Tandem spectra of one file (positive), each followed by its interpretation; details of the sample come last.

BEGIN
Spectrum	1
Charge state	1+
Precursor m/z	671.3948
(102.055 5%)[C4H8NO2+] (120.081 9%) (129.102 10%)
(136.074 7%) (159.091 8%)[C10H11N2+] (171.114 7%)
(173.127 7%) (185.165 28%)[C10H21N2O+] (197.130 6%)
(199.107 33%)[C9H15N2O3+] (200.111 5%) (209.090 6%)
(213.159 30%)[C11H21N2O2+] (214.162 7%) (215.140 39%)[C10H19N2O3+]
(216.138 5%)[C14H18NO+] (226.117 11%) (227.103 62%)
(228.102 4%)[C14H14NO2+] (243.134 27%) (245.116 5%)[C15H17O3+]
(251.136 7%) (261.143 8%)[C11H21N2O5+] (300.158 4%)[C18H22NO3+]
(310.135 4%) (311.139 4%)[C18H19N2O3+] (314.206 6%)[C15H28N3O4+]
(340.187 8%)[C16H26N3O5+] (358.197 100%)[C16H28N3O6+] (359.201 16%)
(441.232 6%) (442.237 4%)[C17H36N3O10+] (459.242 19%)
(460.247 8%) (653.385 8%)[C31H53N6O9+ (loss of H2O)] (671.391 7%)[C31H55N6O10+ (precursor)]
END
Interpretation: Ion C31H55N6O10+, likely [M+H]+ of C31H54N6O10; structure open. Confidence 0.91. Retention time: 257 s.

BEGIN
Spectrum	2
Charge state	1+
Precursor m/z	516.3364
(110.069 11%) (115.088 6%) (120.081 13%)
(129.103 24%) (132.100 12%) (136.074 6%)
(143.117 100%)[C7H15N2O+] (144.120 7%) (158.095 13%)
(169.132 6%) (171.112 58%)[C8H15N2O2+] (172.115 9%)
(175.115 6%) (187.143 41%)[C9H19N2O2+] (188.146 7%)
(197.125 15%)[C5H17N4O4+] (199.179 12%) (215.138 80%)[C10H19N2O3+]
(233.148 58%)[C10H21N2O4+] (234.157 10%)[C8H20N5O3+] (240.132 7%)[C11H18N3O3+]
(243.134 5%)[C11H19N2O4+] (249.100 5%) (284.198 21%)
(285.201 7%) (328.225 14%) (329.153 7%)
(336.163 6%) (346.229 8%) (367.233 6%)[C18H31N4O4+ (loss of C6H15NO3)]
(368.654 8%) (378.123 5%) (385.241 15%)[C18H33N4O5+ (loss of C6H13NO2)]
(386.244 7%) (461.277 6%) (498.330 12%)[C24H44N5O6+ (loss of H2O)]
END
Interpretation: Ion C24H46N5O7+, likely [M+H]+ of C24H45N5O7; structure open. Likely class: Carboxylic acids and derivatives. Confidence 0.94. Retention time: 286 s.

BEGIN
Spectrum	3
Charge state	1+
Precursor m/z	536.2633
(110.068 6%) (120.081 13%) (148.003 100%)
(149.005 9%) (149.999 7%)[C5H5NNaOS+] (175.116 5%)
(185.136 6%) (199.176 6%) (253.162 5%)
(269.187 5%) (275.194 5%) (316.161 6%)
(323.124 5%) (335.225 5%) (393.245 26%)
(394.244 9%) (395.257 5%) (410.261 6%)
(411.249 89%)[C24H36NaO4+ (loss of C2H7NO3S)] (412.252 35%) (413.257 5%)
(413.662 5%) (460.247 5%) (462.276 5%)
(484.235 5%) (500.241 14%) (501.243 5%)
(502.254 18%) (503.265 6%) (504.280 6%)
(518.251 38%)[C26H41NNaO6S+ (loss of H2O)] (519.262 8%) (520.261 12%)
(522.238 5%) (534.214 8%) (536.263 28%)[C26H43NNaO7S+ (precursor)]
END
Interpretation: Level 3: C26H43NO7S | [M+Na]+ | CC(CCC(=O)NCCS(=O)(=O)O)C1CCC2C3C(O)CC4CC(=O)CCC4(C)C3CC(O)C12C or isomer. Retention time: 320 s.

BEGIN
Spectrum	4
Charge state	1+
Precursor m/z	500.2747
(91.052 11%) (93.069 10%)[C7H9+] (107.052 9%)
(109.105 10%) (119.085 10%)[C9H11+] (129.072 14%)
(131.083 20%) (131.113 10%) (134.111 9%)
(135.117 10%)[C10H15+] (143.076 10%) (145.102 9%)[C11H13+]
(149.131 10%) (157.103 12%) (171.116 22%)[C13H15+]
(202.166 10%) (211.163 10%) (224.939 12%)
(226.979 10%) (229.924 12%) (251.022 10%)
(261.172 12%)[C16H23NO2+•] (264.910 10%) (267.210 18%)[C20H27+]
(275.932 10%) (299.837 10%) (317.103 11%)[C13H20NO6P+•]
(359.254 100%) (360.259 34%) (393.884 11%)
(395.062 11%) (404.901 10%) (408.312 12%)[C24H42NO4+ (loss of CHO3P)]
(410.176 12%) (449.382 11%) (475.151 11%)
END
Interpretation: Level 3: LPE 20:5 | C25H42NO7P | [M+H]+. Double-bond position and branching are not determined. Retention time: 481 s.

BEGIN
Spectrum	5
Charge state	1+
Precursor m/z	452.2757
(97.062 11%) (97.103 10%) (110.969 10%)
(111.076 11%) (121.105 19%) (130.935 12%)
(143.000 10%) (149.990 10%) (151.993 9%)
(155.010 14%)[C3H8O5P+] (164.154 12%) (178.167 11%)
(181.028 9%) (182.967 9%) (189.039 10%)
(219.219 13%) (220.209 9%) (241.046 11%)[C7H14O7P+]
(243.043 12%) (258.945 12%) (258.983 10%)
(280.264 18%)[C18H34NO+ (loss of C3H9O6P)] (281.257 10%) (311.259 100%)[C19H35O3+ (loss of C2H8NO4P)]
(312.262 38%) (314.271 10%) (323.214 10%)
(323.236 10%)[C16H36O4P+ (loss of C5H7NO3)] (327.187 12%) (341.230 11%)
(345.219 10%)[C18H34O4P+ (loss of C3H9NO3)] (374.418 11%) (381.957 11%)
(401.205 11%) (404.873 10%) (440.245 10%)
END
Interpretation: Lipid: LPE 16:1 (C21H42NO7P, [M+H]+). Double-bond position and branching are not determined. Retention time: 490 s.

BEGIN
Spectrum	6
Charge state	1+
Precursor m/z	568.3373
(104.107 8%)[C5H14NO+] (120.960 3%) (125.001 8%)
(132.014 3%) (143.009 4%) (145.099 5%)
(166.067 3%) (176.990 4%) (184.073 100%)[C5H15NO4P+]
(185.074 11%) (214.170 3%) (214.981 5%)
(251.902 3%) (256.096 3%) (258.111 4%)
(308.350 3%) (310.188 3%) (325.906 3%)
(339.229 4%) (385.264 4%) (386.285 5%)[C28H36N+ (loss of C2H15O7P)]
(389.076 3%) (433.037 3%) (441.987 3%)
(447.203 4%) (451.984 3%) (452.733 3%)
(457.114 3%) (468.459 3%) (484.208 3%)
(494.727 3%) (507.245 10%) (511.763 3%)
(550.335 4%) (551.340 4%) (568.337 13%)[C30H51NO7P+ (precursor)]
END
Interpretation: [M+H]+ of LPC 22:6, C30H50NO7P (rule-based lipid annotation). The chain is known only by its carbons and double bonds. Retention time: 518 s.

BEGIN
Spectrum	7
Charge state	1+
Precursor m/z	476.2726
(90.020 3%) (109.100 3%) (113.923 3%)
(119.086 3%) (120.966 15%) (136.930 4%)
(145.999 4%)[C4H5NO3P+] (172.948 3%) (175.976 4%)
(176.993 5%)[C3H7NaO5P+] (195.002 18%)[C3H9NaO6P+] (197.032 3%)
(212.180 4%) (272.051 3%) (296.737 3%)
(302.061 3%) (308.939 3%) (313.274 34%)[C19H37O3+ (loss of C2H7NNaO4P)]
(314.276 18%) (329.151 4%) (333.967 4%)
(337.277 6%) (350.028 3%) (353.269 7%)
(415.219 17%)[C19H37NaO6P+ (loss of C2H7NO)] (419.833 3%) (426.037 3%)
(431.188 3%) (433.230 100%)[C19H39NaO7P+ (loss of C2H5N)] (434.238 38%)
(435.239 7%) (449.195 8%) (450.202 4%)
(468.244 3%) (469.356 3%) (476.272 12%)[C21H44NNaO7P+ (precursor)]
END
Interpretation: C21H44NO7P, [M+Na]+: LPE 16:0 or an isomer (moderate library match). Retention time: 519 s.

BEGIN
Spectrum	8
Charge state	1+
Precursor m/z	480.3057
(97.105 5%) (104.105 8%) (107.085 4%)[C8H11+]
(109.097 11%) (111.115 7%) (112.935 5%)
(124.999 5%) (130.026 5%)[CH9NO4P+] (135.117 6%)[C10H15+]
(149.132 9%)[C11H17+] (177.165 5%) (184.061 5%)[C8H10NO4+]
(184.172 4%) (202.025 5%)[C7H9NO4P+] (235.083 5%)
(247.244 5%) (256.118 4%) (263.978 5%)
(264.933 4%) (265.251 8%)[C18H33O+] (268.110 5%)
(290.157 4%) (292.889 5%) (299.955 4%)
(308.296 13%)[C20H38NO+ (loss of C3H9O6P)] (313.278 8%) (317.177 5%)
(325.134 4%) (331.202 5%)[C17H32O4P+ (loss of C6H15NO3)] (339.288 100%)[C21H39O3+ (loss of C2H8NO4P)]
(340.291 24%) (341.171 4%)[C14H30O7P+ (loss of C9H17N)] (375.122 4%)
(429.739 5%) (468.003 5%) (478.328 5%)
END
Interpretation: Level 3: LPE 18:1 | C23H46NO7P | [M+H]+. Retention time: 529 s.

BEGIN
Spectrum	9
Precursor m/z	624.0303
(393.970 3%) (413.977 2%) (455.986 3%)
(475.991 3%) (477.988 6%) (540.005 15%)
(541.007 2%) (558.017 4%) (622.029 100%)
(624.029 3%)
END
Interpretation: No annotation. Retention time: 577 s.

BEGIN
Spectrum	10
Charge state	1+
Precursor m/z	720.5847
(128.932 2%) (166.061 2%) (184.073 100%)[C5H15NO4P+]
(185.077 11%) (186.075 3%) (252.267 2%)
(264.266 10%)[C18H34N+] (265.270 6%) (282.273 2%)
(519.491 4%) (537.503 3%) (699.558 3%)
(720.577 6%)
END
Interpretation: ether phosphatidylcholine; PC O-32:0; C40H82NO7P; [M+H]+. Only the total of carbons and double bonds is known. Retention time: 773 s.

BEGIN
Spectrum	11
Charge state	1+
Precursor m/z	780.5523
(125.000 3%) (146.982 7%) (184.073 100%)[C5H15NO4P+]
(185.076 8%) (361.274 6%)[C23H37O3+] (362.280 2%)
(577.514 2%) (641.582 11%) (642.583 4%)
(725.506 2%) (780.547 11%)[C44H79NO8P+ (precursor)]
END
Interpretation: Ion C44H79NO8P+, likely [M+H]+ of C44H78NO8P; structure open. Likely class: Glycerophospholipids. Confidence 0.94. Retention time: 780 s.

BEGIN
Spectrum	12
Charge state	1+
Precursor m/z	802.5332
(120.967 3%) (146.982 20%)[C2H5NaO4P+] (147.983 3%)
(184.073 100%) (185.074 9%) (313.269 2%)
(478.328 3%) (597.486 3%) (599.490 2%)
(619.462 21%) (620.467 10%) (621.475 7%)
(743.457 16%)[C41H69NaO8P+ (loss of C3H9N)] (744.458 4%)[C40H68NNaO8P+ (loss of C4H10)] (745.473 5%)[C41H71NaO8P+ (loss of C3H7N)]
(800.615 9%) (802.532 17%)[C44H78NNaO8P+ (precursor)]
END
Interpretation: Composition C44H78NNaO8P+; not identified further. Likely class: Glycerophospholipids. Confidence 0.94. Retention time: 782 s.

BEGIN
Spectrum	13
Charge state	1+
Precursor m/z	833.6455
(146.981 17%)[C2H5NaO4P+] (184.073 100%) (185.075 6%)
(203.180 2%) (363.286 2%) (491.246 2%)
(504.362 3%) (528.355 3%) (575.500 4%)
(582.533 2%) (628.523 3%) (628.595 2%)
(629.555 3%) (632.562 2%) (647.493 2%)
(649.521 8%) (650.583 19%) (651.527 8%)
(651.582 14%) (652.535 6%) (652.588 3%)
(693.613 4%) (701.682 2%) (768.574 3%)
(773.511 2%) (774.571 13%)[C44H82NNaO6P+ (loss of C3H9N)] (775.520 8%)
(775.575 10%)[C43H81N2NaO6P+ (loss of C4H10)] (776.526 4%) (777.557 4%)
(779.443 2%) (830.563 3%) (831.575 2%)
(831.596 4%) (831.699 2%) (833.644 20%)[C47H91N2NaO6P+ (precursor)]
END
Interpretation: Composition C47H91N2NaO6P+; not identified further. Confidence 0.97. Retention time: 783 s.

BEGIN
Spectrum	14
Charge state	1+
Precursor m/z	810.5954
(124.999 4%) (146.982 14%)[C2H5NaO4P+] (184.074 100%)
(185.076 7%) (605.549 3%) (627.529 6%)
(628.529 3%) (751.521 8%)[C41H77NaO8P+ (loss of C3H9N)] (752.528 3%)
(808.584 4%) (810.596 13%)[C44H86NNaO8P+ (precursor)]
END
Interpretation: Composition C44H86NNaO8P+; not identified further. Likely class: Glycerophospholipids. Confidence 0.95. Retention time: 789 s.

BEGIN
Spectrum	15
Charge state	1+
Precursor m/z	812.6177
(125.000 3%) (146.981 14%) (184.074 100%)[C5H15NO4P+]
(185.076 8%) (605.551 5%)[C39H73O4+] (606.549 3%)
(627.530 8%)[C41H71O4+ (loss of C5H16NO4P)] (628.532 3%) (751.522 9%)
(752.525 4%) (810.596 16%)
END
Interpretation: Ion C46H87NO8P+, likely [M+H]+ of C46H86NO8P; structure open. Likely class: Glycerophospholipids. Confidence 0.97. Retention time: 797 s.

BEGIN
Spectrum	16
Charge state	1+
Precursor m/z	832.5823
(104.113 3%) (124.997 4%) (146.981 21%)
(184.073 100%)[C5H15NO4P+] (185.077 5%) (295.306 3%)
(385.313 3%) (413.306 4%) (502.327 5%)[C26H49NO6P+]
(576.508 4%) (599.529 3%) (624.505 4%)
(625.514 6%) (629.541 5%) (645.497 5%)[C40H70O4P+ (loss of C8H13NO4)]
(646.489 7%) (647.496 13%)[C36H72O7P+ (loss of C12H11NO)] (648.509 8%)
(649.504 9%) (650.509 5%) (650.583 6%)
(651.517 7%) (653.543 4%) (693.608 4%)
(770.494 4%) (771.492 7%) (772.498 11%)[C45H73O8P+•]
(773.507 6%)[C45H74O8P+ (loss of C3H9N)] (774.526 4%) (774.585 5%)
(775.521 9%)[C45H76O8P+ (loss of C3H7N)] (777.537 7%)[C45H78O8P+ (loss of C3H5N)] (828.545 5%)
(830.063 6%) (830.563 8%) (832.584 16%)[C48H83NO8P+ (precursor)]
END
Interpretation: Ion C48H83NO8P+, likely [M+H]+ of C48H82NO8P; structure open. Likely class: Glycerophospholipids. Confidence 0.96. Retention time: 804 s.

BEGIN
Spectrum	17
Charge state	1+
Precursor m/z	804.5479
(104.104 3%) (109.100 4%) (125.001 4%)
(135.114 4%) (146.981 27%)[C2H5NaO4P+] (163.013 3%)
(164.008 5%)[C2H8NNaO4P+] (184.073 100%) (185.078 4%)
(313.271 4%)[C19H37O3+] (385.279 3%) (502.326 3%)
(504.336 5%) (505.342 3%) (506.353 4%)
(575.523 5%) (576.514 3%) (579.544 3%)
(597.494 3%) (599.495 6%) (601.506 4%)
(605.520 3%) (621.481 38%) (621.580 3%)
(622.486 14%) (623.496 17%) (624.503 4%)
(625.513 4%) (667.588 4%) (745.471 25%)[C41H71NaO8P+ (loss of C3H9N)]
(746.481 11%)[C41H72NaO8P+•] (747.493 10%)[C41H73NaO8P+ (loss of C3H7N)] (749.510 3%)
(780.562 5%) (781.530 3%) (804.556 21%)[C44H80NNaO8P+ (precursor)]
END
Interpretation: Composition C44H80NNaO8P+; not identified further. Likely class: Glycerophospholipids. Confidence 0.98. Retention time: 811 s.

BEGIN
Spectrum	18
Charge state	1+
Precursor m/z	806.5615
(57.056 3%) (124.999 3%) (146.981 42%)
(178.204 3%) (184.073 100%)[C5H15NO4P+] (185.076 10%)
(211.091 3%) (269.224 3%) (385.262 3%)
(388.288 3%) (467.255 3%) (506.343 3%)
(601.524 8%) (602.519 4%) (605.541 7%)
(621.483 8%) (622.500 3%) (623.496 22%)
(624.504 11%) (625.507 7%) (626.503 3%)
(626.582 5%) (627.531 14%)[C41H71O4+ (loss of C5H10NO4P)] (667.608 3%)
(668.590 3%) (721.474 3%) (745.475 3%)
(747.492 26%)[C43H72O8P+ (loss of C3H9N)] (748.492 15%)[C42H71NO8P+ (loss of C4H10)] (749.498 8%)
(750.513 4%) (750.592 3%) (751.524 7%)[C43H76O8P+ (loss of C3H5N)]
(763.570 3%) (804.546 3%) (806.568 32%)[C46H81NO8P+ (precursor)]
END
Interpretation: Ion C46H81NO8P+, likely [M+H]+ of C46H80NO8P; structure open. Likely class: Glycerophospholipids. Confidence 0.90. Retention time: 821 s.

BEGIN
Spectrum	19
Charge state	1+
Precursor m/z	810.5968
(51.949 3%) (109.102 3%) (124.998 4%)
(146.980 20%)[C2H5NaO4P+] (184.072 100%) (185.077 5%)
(203.176 4%) (383.156 3%) (389.297 3%)
(390.305 4%) (501.051 3%) (504.338 3%)
(548.378 3%) (603.521 3%) (605.550 4%)
(606.535 5%) (607.548 3%) (624.502 4%)
(625.521 4%) (626.566 3%) (627.527 10%)
(627.576 5%) (627.672 3%) (628.528 5%)[C38H71NNaO4+ (loss of C6H15O4P)]
(629.530 3%) (669.613 3%) (749.490 4%)
(750.577 6%) (751.518 10%)[C41H77NaO8P+ (loss of C3H9N)] (752.519 6%)[C40H76NNaO8P+ (loss of C4H10)]
(772.038 3%) (807.562 4%) (808.038 3%)
(808.554 3%) (808.598 7%) (810.594 18%)[C44H86NNaO8P+ (precursor)]
END
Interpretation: Composition C44H86NNaO8P+; not identified further. Likely class: Glycerophospholipids. Confidence 0.95. Retention time: 833 s.

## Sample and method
Organism or sample type: Mus musculus
Instrument: maXis
Preparation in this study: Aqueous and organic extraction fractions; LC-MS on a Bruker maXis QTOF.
Sample metadata: extract: aqueous
Dataset: Mouse dataset
